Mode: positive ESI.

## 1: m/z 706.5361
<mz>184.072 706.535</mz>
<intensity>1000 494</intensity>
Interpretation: Likely formula C38H76NO8P ([M+H]+, ion C38H77NO8P+). Confidence 0.97. Elutes at 0.6 min.
Peak formulas, by exact mass: 184.072: C5H15NO4P+ | 706.535: precursor

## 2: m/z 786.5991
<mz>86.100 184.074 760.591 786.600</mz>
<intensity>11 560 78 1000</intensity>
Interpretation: Lipid: PC 36:2 (C44H84NO8P, [M+H]+). Only the total of carbons and double bonds is known. Elutes at 0.6 min.

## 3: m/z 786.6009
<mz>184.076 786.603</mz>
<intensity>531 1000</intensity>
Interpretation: Ion formula C44H85NO8P+; adduct and structure open. Confidence 0.93. Elutes at 2.0 min.
Peak formulas, by exact mass: 184.076: C12H10NO+ | 786.603: precursor

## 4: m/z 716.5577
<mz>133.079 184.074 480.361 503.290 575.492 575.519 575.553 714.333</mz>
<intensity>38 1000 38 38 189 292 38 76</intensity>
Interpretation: [M+H]+ of PC O-32:2, C40H78NO7P (rule-based lipid annotation). Elutes at 2.0 min.

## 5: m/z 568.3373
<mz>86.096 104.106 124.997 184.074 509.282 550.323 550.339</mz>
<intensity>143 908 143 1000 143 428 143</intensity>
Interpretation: Level 3: LPC 22:6 | C30H50NO7P | [M+H]+. Elutes at 2.3 min.
Peak formulas, by exact mass: 86.096: C5H12N+ | 104.106: C5H14NO+ | 550.323: C30H49NO6P+ (H2O lost)

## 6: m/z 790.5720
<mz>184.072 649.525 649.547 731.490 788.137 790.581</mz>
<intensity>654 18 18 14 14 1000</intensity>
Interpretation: Lipid: PC O-38:7 (C46H80NO7P, [M+H]+). Elutes at 2.3 min.
Peak formulas, by exact mass: 184.072: C5H15NO4P+ | 790.581: precursor

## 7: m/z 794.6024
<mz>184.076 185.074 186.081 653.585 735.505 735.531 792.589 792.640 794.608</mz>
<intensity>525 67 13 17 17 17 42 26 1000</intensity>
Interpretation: Likely formula C46H84NO7P ([M+H]+, ion C46H85NO7P+). Class: Glycerophospholipids. Confidence 0.93. Elutes at 2.3 min.
Peak formulas, by exact mass: 184.076: C12H10NO+ | 794.608: precursor

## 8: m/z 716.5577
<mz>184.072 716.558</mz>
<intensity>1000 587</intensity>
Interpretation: [M+H]+ of PC O-32:2, C40H78NO7P (rule-based lipid annotation). Sum composition; the individual chains are not resolved. Elutes at 2.4 min.
Peak formulas, by exact mass: 184.072: C5H15NO4P+ | 716.558: precursor

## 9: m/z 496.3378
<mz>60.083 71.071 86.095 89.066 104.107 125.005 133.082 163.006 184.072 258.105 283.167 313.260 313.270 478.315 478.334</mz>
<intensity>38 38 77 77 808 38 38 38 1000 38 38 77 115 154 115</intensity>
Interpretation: [M+H]+ of LPC 16:0, C24H50NO7P (rule-based lipid annotation). Elutes at 2.5 min.
Peak formulas, by exact mass: 104.107: C5H14NO+ | 184.072: C5H15NO4P+ | 313.270: C19H37O3+

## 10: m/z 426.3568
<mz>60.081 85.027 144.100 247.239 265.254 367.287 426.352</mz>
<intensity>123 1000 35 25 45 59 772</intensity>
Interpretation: CAR 18:1, C25H47NO4, [M+H]+ (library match). The chain is known only by its carbons and double bonds. Elutes at 2.8 min.
Peak formulas, by exact mass: 60.081: C3H10N+ | 85.027: C4H5O2+ | 265.254: C18H33O+ | 426.352: precursor

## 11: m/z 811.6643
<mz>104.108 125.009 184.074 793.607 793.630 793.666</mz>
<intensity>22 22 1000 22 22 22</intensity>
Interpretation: sphingomyelin; SM 42:3;O2; C47H91N2O6P; [M+H]+. Sum composition; the individual chains are not resolved. Elutes at 2.8 min.

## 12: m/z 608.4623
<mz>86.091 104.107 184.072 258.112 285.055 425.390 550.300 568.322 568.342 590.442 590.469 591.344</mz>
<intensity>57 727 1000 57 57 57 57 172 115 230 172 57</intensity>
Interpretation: lysophosphatidylcholine; LPC 24:0; C32H66NO7P; [M+H]+. Elutes at 3.0 min.
Peak formulas, by exact mass: 104.107: C5H14NO+ | 184.072: C5H15NO4P+

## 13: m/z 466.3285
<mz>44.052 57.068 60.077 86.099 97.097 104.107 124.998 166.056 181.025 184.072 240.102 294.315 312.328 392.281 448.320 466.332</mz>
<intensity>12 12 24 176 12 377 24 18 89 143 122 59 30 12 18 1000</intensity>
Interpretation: Likely formula C23H48NO6P ([M+H]+, ion C23H49NO6P+). Confidence 0.93. Elutes at 3.0 min.
Peak formulas, by exact mass: 104.107: C5H14NO+ | 124.998: C2H6O4P+ | 181.025: C5H10O5P+ | 184.072: C5H15NO4P+ | 294.315: C20H40N+ | 448.320: C23H47NO5P+ (H2O lost) | 466.332: precursor

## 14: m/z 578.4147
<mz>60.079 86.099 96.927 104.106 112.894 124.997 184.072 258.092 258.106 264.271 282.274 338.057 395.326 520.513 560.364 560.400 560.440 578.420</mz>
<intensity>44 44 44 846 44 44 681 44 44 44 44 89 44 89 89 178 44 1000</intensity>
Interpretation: Level 3: LPC 22:1 | C30H60NO7P | [M+H]+. The chain is known only by its carbons and double bonds. Elutes at 3.0 min.
Peak formulas, by exact mass: 104.106: C5H14NO+ | 184.072: C5H15NO4P+ | 578.420: precursor

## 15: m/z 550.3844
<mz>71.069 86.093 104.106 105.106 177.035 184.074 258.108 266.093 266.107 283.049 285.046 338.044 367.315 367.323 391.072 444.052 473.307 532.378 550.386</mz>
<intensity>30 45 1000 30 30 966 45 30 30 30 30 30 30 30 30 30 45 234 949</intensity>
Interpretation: Lipid: LPC 20:1 (C28H56NO7P, [M+H]+). The chain is known only by its carbons and double bonds. Elutes at 3.1 min.
Peak formulas, by exact mass: 104.106: C5H14NO+ | 258.108: C8H21NO6P+ | 532.378: C28H55NO6P+ (H2O lost) | 550.386: precursor

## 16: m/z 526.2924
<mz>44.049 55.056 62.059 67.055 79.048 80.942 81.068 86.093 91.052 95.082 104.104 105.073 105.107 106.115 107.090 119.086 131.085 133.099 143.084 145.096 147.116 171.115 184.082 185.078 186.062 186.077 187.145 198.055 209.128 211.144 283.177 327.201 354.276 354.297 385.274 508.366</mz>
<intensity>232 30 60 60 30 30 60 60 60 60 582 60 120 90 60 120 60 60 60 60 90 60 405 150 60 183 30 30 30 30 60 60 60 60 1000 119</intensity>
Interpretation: lysophosphatidylethanolamine; LPE 22:6; C27H44NO7P; [M+H]+. Elutes at 3.1 min.
Peak formulas, by exact mass: 44.049: C2H6N+ | 62.059: C2H8NO+ | 67.055: C5H7+ | 119.086: C9H11+ | 131.085: C10H11+ | 143.084: C11H11+ | 147.116: C11H15+ | 171.115: C13H15+ | 354.297: C21H40NO3+ | 385.274: C25H37O3+

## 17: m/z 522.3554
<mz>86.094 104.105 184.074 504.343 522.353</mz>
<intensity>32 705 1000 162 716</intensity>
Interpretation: [M+H]+ of LPC 18:1, C26H52NO7P (rule-based lipid annotation). The chain is known only by its carbons and double bonds. Elutes at 3.1 min.
Peak formulas, by exact mass: 104.105: C5H14NO+ | 504.343: C26H51NO6P+ (H2O lost) | 522.353: precursor

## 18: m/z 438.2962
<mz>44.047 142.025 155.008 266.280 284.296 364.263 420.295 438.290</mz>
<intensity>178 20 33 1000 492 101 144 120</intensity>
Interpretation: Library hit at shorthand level: LPE O-16:1 | C21H44NO6P | [M+H]+. The chain is known only by its carbons and double bonds. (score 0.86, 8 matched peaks). Elutes at 3.1 min.
Peak formulas, by exact mass: 142.025: C2H9NO4P+ | 284.296: C18H38NO+

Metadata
Source: Homo sapiens
MS platform: ABI Sciex 6600 TripleTOF
Run details: genotype: wild type; strain: PLC/PRF/5 (PLC) hepatocellular carcinoma cell line; material: Cultured cells; chromatography: HILIC; ACQUITY UPLC BEH Amide (100 x 2.1mm,1.7um)
Dataset: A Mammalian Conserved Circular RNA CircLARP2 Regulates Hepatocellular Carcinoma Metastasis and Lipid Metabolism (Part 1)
